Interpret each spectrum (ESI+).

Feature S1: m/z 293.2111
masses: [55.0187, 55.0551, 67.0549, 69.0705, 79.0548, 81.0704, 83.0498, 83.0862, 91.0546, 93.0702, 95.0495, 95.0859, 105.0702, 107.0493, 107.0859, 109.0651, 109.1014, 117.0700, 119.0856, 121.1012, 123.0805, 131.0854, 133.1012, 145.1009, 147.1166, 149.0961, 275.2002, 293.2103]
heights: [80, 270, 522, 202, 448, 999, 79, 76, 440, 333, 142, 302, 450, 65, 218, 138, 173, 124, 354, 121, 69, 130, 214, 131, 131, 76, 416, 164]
ann: ["C3H3O+", "C4H7+", "C5H7+", "C5H9+", "C6H7+", "C6H9+", "C5H7O+", "C6H11+", "C7H7+", "C7H9+", "C6H7O+", "C7H11+", "C8H9+", "C7H7O+", "C8H11+", "C7H9O+", "C8H13+", "C9H9+", "C9H11+", "C9H13+", "C8H11O+", "C10H11+", "C10H13+", "C11H13+", "C11H15+", "C10H13O+", "C18H27O2+ loss of H2O", "C18H29O3+ precursor"]
Result: The ion is C18H29O3+. Class: Fatty Acyls. Energy setting: 27.5.

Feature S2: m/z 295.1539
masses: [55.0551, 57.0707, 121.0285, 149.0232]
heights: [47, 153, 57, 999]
ann: ["C4H7+", "C4H9+", "C7H5O2+", "C8H5O3+"]
Result: Ion C16H23O5+, likely [M+H]+ of C16H22O5; structure open. Energy setting: 27.5.

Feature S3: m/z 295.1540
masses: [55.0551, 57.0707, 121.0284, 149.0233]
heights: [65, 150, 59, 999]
ann: ["C4H7+", "C4H9+", "C7H5O2+", "C8H5O3+"]
Result: Ion C16H23O5+, likely [M+H]+ of C16H22O5; structure open. Energy setting: 27.5.

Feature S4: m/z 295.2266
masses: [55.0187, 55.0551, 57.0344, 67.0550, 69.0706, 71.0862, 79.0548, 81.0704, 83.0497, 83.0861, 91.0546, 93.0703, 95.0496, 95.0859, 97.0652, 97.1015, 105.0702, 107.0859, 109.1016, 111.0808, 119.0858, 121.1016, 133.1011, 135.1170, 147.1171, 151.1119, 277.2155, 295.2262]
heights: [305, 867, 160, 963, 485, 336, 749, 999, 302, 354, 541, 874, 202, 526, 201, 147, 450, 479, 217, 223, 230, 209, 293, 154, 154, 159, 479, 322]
ann: ["C3H3O+", "C4H7+", "C3H5O+", "C5H7+", "C5H9+", "C5H11+", "C6H7+", "C6H9+", "C5H7O+", "C6H11+", "C7H7+", "C7H9+", "C6H7O+", "C7H11+", "C6H9O+", "C7H13+", "C8H9+", "C8H11+", "C8H13+", "C7H11O+", "C9H11+", "C9H13+", "C10H13+", "C10H15+", "C11H15+", "C10H15O+", "C18H29O2+ loss of H2O", "C18H31O3+ precursor"]
Result: Ion C18H31O3+, likely [M+H]+ of C18H30O3; structure open. Energy setting: 27.5.

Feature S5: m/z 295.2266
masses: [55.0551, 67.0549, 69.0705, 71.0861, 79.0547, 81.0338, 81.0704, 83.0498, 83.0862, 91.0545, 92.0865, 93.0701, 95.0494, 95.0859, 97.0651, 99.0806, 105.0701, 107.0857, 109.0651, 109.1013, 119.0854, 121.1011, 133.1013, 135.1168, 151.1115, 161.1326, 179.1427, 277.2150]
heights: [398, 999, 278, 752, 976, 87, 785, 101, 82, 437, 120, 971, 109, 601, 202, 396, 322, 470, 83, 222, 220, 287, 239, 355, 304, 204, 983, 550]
ann: ["C4H7+", "C5H7+", "C5H9+", "C5H11+", "C6H7+", "C5H5O+", "C6H9+", "C5H7O+", "C6H11+", "C7H7+", null, "C7H9+", "C6H7O+", "C7H11+", "C6H9O+", "C6H11O+", "C8H9+", "C8H11+", "C7H9O+", "C8H13+", "C9H11+", "C9H13+", "C10H13+", "C10H15+", "C10H15O+", "C12H17+", "C12H19O+", null]
Result: Ion C18H31O3+, likely [M+H]+ of C18H30O3; structure open. Energy setting: 27.5.

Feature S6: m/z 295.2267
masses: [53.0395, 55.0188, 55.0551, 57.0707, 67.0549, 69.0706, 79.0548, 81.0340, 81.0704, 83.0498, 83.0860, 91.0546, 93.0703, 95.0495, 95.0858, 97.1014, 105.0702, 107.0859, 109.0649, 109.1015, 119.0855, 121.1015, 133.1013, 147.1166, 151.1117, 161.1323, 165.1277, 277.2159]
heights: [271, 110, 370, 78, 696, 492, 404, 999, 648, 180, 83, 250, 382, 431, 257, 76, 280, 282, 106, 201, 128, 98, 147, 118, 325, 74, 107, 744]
ann: ["C4H5+", "C3H3O+", "C4H7+", "C4H9+", "C5H7+", "C5H9+", "C6H7+", "C5H5O+", "C6H9+", "C5H7O+", "C6H11+", "C7H7+", "C7H9+", "C6H7O+", "C7H11+", "C7H13+", "C8H9+", "C8H11+", "C7H9O+", "C8H13+", "C9H11+", "C9H13+", "C10H13+", "C11H15+", "C10H15O+", "C12H17+", "C11H17O+", "C18H29O2+ loss of H2O"]
Result: The ion is C18H31O3+. Energy setting: 27.5.

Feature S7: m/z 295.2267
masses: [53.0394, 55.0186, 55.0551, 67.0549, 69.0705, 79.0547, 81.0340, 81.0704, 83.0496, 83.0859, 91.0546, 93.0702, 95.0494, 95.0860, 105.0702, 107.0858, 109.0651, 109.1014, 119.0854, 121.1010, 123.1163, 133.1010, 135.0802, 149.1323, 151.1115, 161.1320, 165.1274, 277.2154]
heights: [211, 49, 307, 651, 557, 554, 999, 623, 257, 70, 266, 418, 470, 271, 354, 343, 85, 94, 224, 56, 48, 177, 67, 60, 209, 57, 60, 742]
ann: ["C4H5+", "C3H3O+", "C4H7+", "C5H7+", "C5H9+", "C6H7+", "C5H5O+", "C6H9+", "C5H7O+", "C6H11+", "C7H7+", "C7H9+", "C6H7O+", "C7H11+", "C8H9+", "C8H11+", "C7H9O+", "C8H13+", "C9H11+", "C9H13+", "C9H15+", "C10H13+", "C9H11O+", "C11H17+", "C10H15O+", "C12H17+", "C11H17O+", null]
Result: The ion is C18H31O3+. Energy setting: 27.5.

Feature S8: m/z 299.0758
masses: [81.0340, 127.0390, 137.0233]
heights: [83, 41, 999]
ann: ["C5H5O+", "C6H7O3+", "C7H5O3+"]
Result: The ion is C13H15O8+. Energy setting: 27.5.

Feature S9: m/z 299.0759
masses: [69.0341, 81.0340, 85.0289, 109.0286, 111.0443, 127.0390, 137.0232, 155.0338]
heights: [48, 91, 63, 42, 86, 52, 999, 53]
ann: ["C4H5O+", "C5H5O+", "C4H5O2+", "C6H5O2+", "C6H7O2+", "C6H7O3+", "C7H5O3+", "C7H7O4+"]
Result: The ion is C13H15O8+. Energy setting: 27.5.

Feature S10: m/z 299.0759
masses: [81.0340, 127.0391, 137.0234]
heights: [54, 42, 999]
ann: ["C5H5O+", "C6H7O3+", "C7H5O3+"]
Result: The ion is C13H15O8+. Energy setting: 27.5.

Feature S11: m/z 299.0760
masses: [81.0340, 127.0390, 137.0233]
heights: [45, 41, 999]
ann: ["C5H5O+", "C6H7O3+", "C7H5O3+"]
Result: The ion is C13H15O8+. Energy setting: 27.5.

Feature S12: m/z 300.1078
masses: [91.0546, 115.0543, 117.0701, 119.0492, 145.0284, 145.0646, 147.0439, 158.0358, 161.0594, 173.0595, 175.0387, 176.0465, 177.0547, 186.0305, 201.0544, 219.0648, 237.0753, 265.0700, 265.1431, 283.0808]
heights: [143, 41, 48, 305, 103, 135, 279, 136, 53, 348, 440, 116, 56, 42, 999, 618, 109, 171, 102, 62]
ann: ["C7H7+", "C9H7+", "C9H9+", "C8H7O+", "C9H5O2+", "C10H9O+", "C9H7O2+", "C10H6O2+•", "C10H9O2+", "C11H9O2+", "C10H7O3+", "C10H8O3+•", "C10H9O3+", null, "C12H9O3+ loss of CH9NO4", "C12H11O4+ loss of CH7NO3", "C12H13O5+ loss of CH5NO2", "C13H13O6+ loss of H2O + NH3", null, "C13H15O7+ loss of NH3"]
Result: The ion is C13H18NO7+. Energy setting: 27.5.

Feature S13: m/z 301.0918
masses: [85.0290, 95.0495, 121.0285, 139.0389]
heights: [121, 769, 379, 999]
ann: ["C4H5O2+", "C6H7O+", "C7H5O2+", "C7H7O3+"]
Result: Ion C13H17O8+, likely [M+H]+ of C13H16O8; structure open. Energy setting: 27.5.
Chance of each structure for C13H16O8 [M+H]+: Benzoic acid + 1O, O-Hex, O=C(O)c1ccc(OC2OC(CO)C(O)C(O)C2O)cc1 0.10; 1-(4-Hydroxybenzoyl)glucose, O=C(OC1OC(CO)C(O)C(O)C1O)c1ccc(O)cc1 0.09; something else 0.81

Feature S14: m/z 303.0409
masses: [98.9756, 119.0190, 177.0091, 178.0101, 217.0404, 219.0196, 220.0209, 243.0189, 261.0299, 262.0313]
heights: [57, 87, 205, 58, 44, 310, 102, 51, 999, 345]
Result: Not annotated. Energy setting: 27.5.

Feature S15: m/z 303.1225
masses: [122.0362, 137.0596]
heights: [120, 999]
ann: ["C7H6O2+•", "C8H9O2+"]
Result: Ion C17H19O5+, likely [M+H]+ of C17H18O5; structure open. Energy setting: 27.5.

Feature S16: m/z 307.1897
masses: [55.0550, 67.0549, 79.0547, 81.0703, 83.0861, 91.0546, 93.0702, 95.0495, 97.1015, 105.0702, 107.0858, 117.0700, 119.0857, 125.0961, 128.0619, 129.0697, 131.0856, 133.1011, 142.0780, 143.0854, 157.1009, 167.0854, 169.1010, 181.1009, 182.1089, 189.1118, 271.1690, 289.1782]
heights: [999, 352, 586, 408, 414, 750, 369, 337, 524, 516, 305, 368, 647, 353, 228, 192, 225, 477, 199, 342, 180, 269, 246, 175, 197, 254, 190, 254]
ann: ["C4H7+", "C5H7+", "C6H7+", "C6H9+", "C6H11+", "C7H7+", "C7H9+", "C6H7O+", "C7H13+", "C8H9+", "C8H11+", "C9H9+", "C9H11+", "C8H13O+", "C10H8+•", "C10H9+", "C10H11+", "C10H13+", "C11H10+•", "C11H11+", "C12H13+", "C13H11+", null, null, null, "C9H17O4+", "C18H23O2+ loss of 2 H2O", null]
Result: The ion is C18H27O4+. Energy setting: 27.5.

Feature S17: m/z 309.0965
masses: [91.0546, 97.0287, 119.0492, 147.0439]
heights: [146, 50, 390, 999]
ann: ["C7H7+", "C5H5O2+", "C8H7O+", "C9H7O2+"]
Result: The ion is C15H17O7+. Class: Cinnamic acids and derivatives. Energy setting: 27.5.

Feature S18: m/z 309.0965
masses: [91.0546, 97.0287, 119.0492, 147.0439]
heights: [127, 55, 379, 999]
ann: ["C7H7+", "C5H5O2+", "C8H7O+", "C9H7O2+"]
Result: The ion is C15H17O7+. Energy setting: 27.5.

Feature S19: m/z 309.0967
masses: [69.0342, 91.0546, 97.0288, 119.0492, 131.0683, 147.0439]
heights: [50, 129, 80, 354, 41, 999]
ann: ["C4H5O+", "C7H7+", "C5H5O2+", "C8H7O+", null, "C9H7O2+"]
Result: The ion is C15H17O7+. Class: Cinnamic acids and derivatives. Energy setting: 27.5.

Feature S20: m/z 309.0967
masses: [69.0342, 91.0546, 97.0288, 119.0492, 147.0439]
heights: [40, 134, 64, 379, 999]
ann: ["C4H5O+", "C7H7+", "C5H5O2+", "C8H7O+", "C9H7O2+"]
Result: The ion is C15H17O7+. Energy setting: 27.5.

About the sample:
Organism listed for the study: Alsophila spinulosa
MS platform: Q Exactive
Title: Reference metabolome of Alsophila spinulosa, several tissues, redundant spectra removed
